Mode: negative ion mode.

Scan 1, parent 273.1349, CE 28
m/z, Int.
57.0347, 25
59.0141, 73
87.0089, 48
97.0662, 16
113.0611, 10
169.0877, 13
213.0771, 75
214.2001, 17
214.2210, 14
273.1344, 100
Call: Ion formula C13H21O6-; adduct and structure open. Eluted at 1.1 min.
Fragment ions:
- 57.0347: C3H5O-
- 59.0141: C2H3O2-
- 87.0089: C3H3O3-
- 97.0662: C6H9O-
- 113.0611: C6H9O2-
- 169.0877: C9H13O3-
- 213.0771: C10H13O5- loss of C3H8O
- 273.1344: precursor

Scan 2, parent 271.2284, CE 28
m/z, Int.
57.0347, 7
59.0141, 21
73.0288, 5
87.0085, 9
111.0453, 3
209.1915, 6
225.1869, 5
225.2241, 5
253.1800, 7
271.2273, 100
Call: Ion formula C16H31O3-; adduct and structure open. Eluted at 1.2 min.
Fragment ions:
- 57.0347: C3H5O-
- 59.0141: C2H3O2-
- 73.0288: C3H5O2-
- 87.0085: C3H3O3-
- 111.0453: C6H7O2-
- 209.1915: C14H25O- loss of C2H6O2
- 225.1869: C14H25O2- loss of C2H6O
- 271.2273: precursor

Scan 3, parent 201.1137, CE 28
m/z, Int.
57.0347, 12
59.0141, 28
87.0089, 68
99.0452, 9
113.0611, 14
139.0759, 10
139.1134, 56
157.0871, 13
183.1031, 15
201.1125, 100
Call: Ion formula C10H17O4-; adduct and structure open. Eluted at 1.2 min.
Fragment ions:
- 57.0347: C3H5O-
- 59.0141: C2H3O2-
- 87.0089: C3H3O3-
- 99.0452: C5H7O2-
- 113.0611: C6H9O2- loss of C4H8O2
- 139.0759: C8H11O2- loss of C2H6O2
- 139.1134: C9H15O- loss of CH2O3
- 157.0871: C8H13O3- loss of C2H4O
- 183.1031: C10H15O3- loss of H2O
- 201.1125: precursor

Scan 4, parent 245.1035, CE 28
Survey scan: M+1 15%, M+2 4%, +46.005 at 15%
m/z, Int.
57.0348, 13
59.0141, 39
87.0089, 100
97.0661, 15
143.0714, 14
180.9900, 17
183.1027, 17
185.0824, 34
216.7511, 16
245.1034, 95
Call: Ion formula C11H17O6-; adduct and structure open. Eluted at 1.2 min.
Fragment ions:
- 57.0348: C3H5O-
- 59.0141: C2H3O2-
- 87.0089: C3H3O3-
- 97.0661: C6H9O-
- 143.0714: C7H11O3-
- 183.1027: C10H15O3- loss of CH2O3
- 185.0824: C9H13O4- loss of C2H4O2
- 245.1034: precursor

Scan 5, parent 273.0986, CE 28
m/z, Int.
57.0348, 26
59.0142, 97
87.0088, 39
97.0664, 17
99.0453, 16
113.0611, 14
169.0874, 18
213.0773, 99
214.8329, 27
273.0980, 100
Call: Ion formula C12H17O7-; adduct and structure open. Eluted at 1.2 min.
Fragment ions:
- 57.0348: C3H5O-
- 59.0142: C2H3O2-
- 87.0088: C3H3O3-
- 97.0664: C6H9O-
- 99.0453: C5H7O2-
- 113.0611: C6H9O2-
- 169.0874: C9H13O3-
- 213.0773: C10H13O5- loss of C2H4O2
- 273.0980: precursor

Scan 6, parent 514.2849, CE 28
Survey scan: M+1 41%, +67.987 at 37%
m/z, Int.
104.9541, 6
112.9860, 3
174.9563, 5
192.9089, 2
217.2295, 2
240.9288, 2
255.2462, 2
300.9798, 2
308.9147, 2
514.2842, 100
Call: Not annotated. Eluted at 1.3 min.

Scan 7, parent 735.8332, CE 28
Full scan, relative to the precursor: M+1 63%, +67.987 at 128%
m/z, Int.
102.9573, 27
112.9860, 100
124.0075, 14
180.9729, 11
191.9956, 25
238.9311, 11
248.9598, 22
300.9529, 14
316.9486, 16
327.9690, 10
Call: Not annotated. Eluted at 1.3 min.

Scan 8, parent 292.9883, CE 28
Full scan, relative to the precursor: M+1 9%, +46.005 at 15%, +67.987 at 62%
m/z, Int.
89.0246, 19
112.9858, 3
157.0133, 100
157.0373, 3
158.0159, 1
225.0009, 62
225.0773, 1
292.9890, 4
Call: Not annotated. Eluted at 1.3 min.

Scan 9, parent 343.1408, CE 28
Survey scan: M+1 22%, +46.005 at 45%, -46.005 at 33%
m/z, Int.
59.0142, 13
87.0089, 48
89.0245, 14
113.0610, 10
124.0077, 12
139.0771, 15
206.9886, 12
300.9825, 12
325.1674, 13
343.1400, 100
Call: Ion formula C16H23O8-; adduct and structure open. Eluted at 1.3 min.
Fragment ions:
- 59.0142: C2H3O2-
- 87.0089: C3H3O3-
- 89.0245: C3H5O3-
- 113.0610: C6H9O2-
- 139.0771: C8H11O2-
- 343.1400: precursor

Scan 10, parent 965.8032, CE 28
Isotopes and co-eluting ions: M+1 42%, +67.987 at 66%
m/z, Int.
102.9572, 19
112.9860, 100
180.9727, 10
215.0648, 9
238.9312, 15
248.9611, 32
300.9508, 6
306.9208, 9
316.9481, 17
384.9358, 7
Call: No confident match or formula. Eluted at 1.3 min.

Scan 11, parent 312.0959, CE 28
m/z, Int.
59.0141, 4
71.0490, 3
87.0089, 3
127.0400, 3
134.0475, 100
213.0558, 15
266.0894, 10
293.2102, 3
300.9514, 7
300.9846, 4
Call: Ion formula C11H14N5O6-; adduct and structure open. Eluted at 1.4 min.
Fragment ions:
- 134.0475: C5H4N5-
- 266.0894: C10H12N5O4- loss of CH2O2

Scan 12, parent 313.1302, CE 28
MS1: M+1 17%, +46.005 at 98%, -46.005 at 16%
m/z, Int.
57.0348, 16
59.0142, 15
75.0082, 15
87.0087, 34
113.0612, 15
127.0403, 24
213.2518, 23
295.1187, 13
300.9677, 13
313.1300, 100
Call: Ion formula C15H21O7-; adduct and structure open. Another ion of the same compound would help confirm this. Eluted at 1.4 min.
Fragment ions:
- 57.0348: C3H5O-
- 59.0142: C2H3O2-
- 75.0082: C2H3O3-
- 87.0087: C3H3O3-
- 113.0612: C6H9O2-
- 127.0403: C6H7O3-
- 295.1187: C15H19O6- loss of H2O
- 313.1300: precursor

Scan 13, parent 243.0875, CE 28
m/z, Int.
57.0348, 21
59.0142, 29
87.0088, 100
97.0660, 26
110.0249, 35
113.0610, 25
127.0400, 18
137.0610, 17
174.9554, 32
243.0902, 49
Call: Ion C11H15O6-, likely [M-H]- of C11H16O6; structure open. Eluted at 1.4 min.
Fragment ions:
- 57.0348: C3H5O-
- 59.0142: C2H3O2-
- 87.0088: C3H3O3-
- 97.0660: C6H9O-
- 113.0610: C6H9O2-
- 127.0400: C6H7O3-
- 137.0610: C8H9O2-
- 243.0902: precursor

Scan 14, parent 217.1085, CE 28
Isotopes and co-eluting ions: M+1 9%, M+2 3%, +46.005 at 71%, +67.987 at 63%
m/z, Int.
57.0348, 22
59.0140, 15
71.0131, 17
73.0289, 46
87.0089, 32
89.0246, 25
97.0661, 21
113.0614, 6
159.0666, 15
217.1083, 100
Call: Ion formula C10H17O5-; adduct and structure open. Eluted at 1.4 min.
Fragment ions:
- 57.0348: C3H5O-
- 59.0140: C2H3O2-
- 71.0131: C3H3O2-
- 73.0289: C3H5O2-
- 87.0089: C3H3O3-
- 89.0246: C3H5O3-
- 97.0661: C6H9O-
- 113.0614: C6H9O2-
- 159.0666: C7H11O4- loss of C3H6O
- 217.1083: precursor

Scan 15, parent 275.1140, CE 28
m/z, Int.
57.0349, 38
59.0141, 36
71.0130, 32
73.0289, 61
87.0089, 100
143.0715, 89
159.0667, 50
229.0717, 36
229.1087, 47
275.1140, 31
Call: Ion formula C12H19O7-; adduct and structure open. Eluted at 1.4 min.
Fragment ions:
- 57.0349: C3H5O-
- 59.0141: C2H3O2-
- 71.0130: C3H3O2-
- 73.0289: C3H5O2-
- 87.0089: C3H3O3-
- 143.0715: C7H11O3-
- 159.0667: C7H11O4-
- 229.0717: C10H13O6- loss of C2H6O
- 229.1087: C11H17O5- loss of CH2O2
- 275.1140: precursor

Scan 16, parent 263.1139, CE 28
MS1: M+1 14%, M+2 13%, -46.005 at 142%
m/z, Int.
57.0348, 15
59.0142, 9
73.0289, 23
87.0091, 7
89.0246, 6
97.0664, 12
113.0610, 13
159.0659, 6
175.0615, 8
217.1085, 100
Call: Ion formula C11H19O7-; adduct and structure open. Eluted at 1.5 min.
Fragment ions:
- 57.0348: C3H5O-
- 59.0142: C2H3O2-
- 73.0289: C3H5O2-
- 87.0091: C3H3O3-
- 89.0246: C3H5O3-
- 97.0664: C6H9O-
- 113.0610: C6H9O2-
- 159.0659: C7H11O4-
- 175.0615: C7H11O5- loss of C4H8O2
- 217.1085: C10H17O5- loss of CH2O2

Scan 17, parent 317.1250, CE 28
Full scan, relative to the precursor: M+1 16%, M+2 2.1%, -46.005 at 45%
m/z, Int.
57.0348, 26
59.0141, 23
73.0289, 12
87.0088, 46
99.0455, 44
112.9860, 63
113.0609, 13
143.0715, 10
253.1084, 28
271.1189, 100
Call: Ion formula C14H21O8-; adduct and structure open. Eluted at 1.5 min.
Fragment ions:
- 57.0348: C3H5O-
- 59.0141: C2H3O2-
- 73.0289: C3H5O2-
- 87.0088: C3H3O3-
- 99.0455: C5H7O2-
- 113.0609: C6H9O2-
- 143.0715: C7H11O3-
- 253.1084: C13H17O5- loss of CH2O2 + H2O
- 271.1189: C13H19O6- loss of CH2O2

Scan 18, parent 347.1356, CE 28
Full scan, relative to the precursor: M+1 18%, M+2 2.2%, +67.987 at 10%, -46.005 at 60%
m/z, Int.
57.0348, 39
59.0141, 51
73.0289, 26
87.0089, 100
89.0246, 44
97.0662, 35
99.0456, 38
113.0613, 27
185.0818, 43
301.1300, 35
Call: Ion formula C15H23O9-; adduct and structure open. Eluted at 1.5 min.
Fragment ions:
- 57.0348: C3H5O-
- 59.0141: C2H3O2-
- 73.0289: C3H5O2-
- 87.0089: C3H3O3-
- 89.0246: C3H5O3-
- 97.0662: C6H9O-
- 99.0456: C5H7O2-
- 113.0613: C6H9O2-
- 185.0818: C9H13O4-
- 301.1300: C14H21O7- loss of CH2O2

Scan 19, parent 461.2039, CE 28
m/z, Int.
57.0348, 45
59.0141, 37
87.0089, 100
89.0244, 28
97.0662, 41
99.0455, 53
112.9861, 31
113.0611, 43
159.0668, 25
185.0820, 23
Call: Ion formula C21H33O11-; adduct and structure open. Eluted at 1.5 min.
Fragment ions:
- 57.0348: C3H5O-
- 59.0141: C2H3O2-
- 87.0089: C3H3O3-
- 89.0244: C3H5O3-
- 97.0662: C6H9O-
- 99.0455: C5H7O2-
- 113.0611: C6H9O2-
- 159.0668: C7H11O4-
- 185.0820: C9H13O4-

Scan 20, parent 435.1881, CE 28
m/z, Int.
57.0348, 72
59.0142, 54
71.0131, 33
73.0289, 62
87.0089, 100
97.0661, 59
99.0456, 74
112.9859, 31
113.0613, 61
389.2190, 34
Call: Ion formula C19H31O11-; adduct and structure open. Eluted at 1.5 min.
Fragment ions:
- 57.0348: C3H5O-
- 59.0142: C2H3O2-
- 71.0131: C3H3O2-
- 73.0289: C3H5O2-
- 87.0089: C3H3O3-
- 97.0661: C6H9O-
- 99.0456: C5H7O2-
- 113.0613: C6H9O2-

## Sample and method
Sample origin: Mus musculus
Acquired on: Thermo Q Exactive HF hybrid Orbitrap
Preparation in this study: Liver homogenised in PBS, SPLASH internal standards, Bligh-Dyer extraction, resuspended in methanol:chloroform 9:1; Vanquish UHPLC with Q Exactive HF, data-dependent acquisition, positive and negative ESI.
Medium: standard chow diet
Material: liver
Data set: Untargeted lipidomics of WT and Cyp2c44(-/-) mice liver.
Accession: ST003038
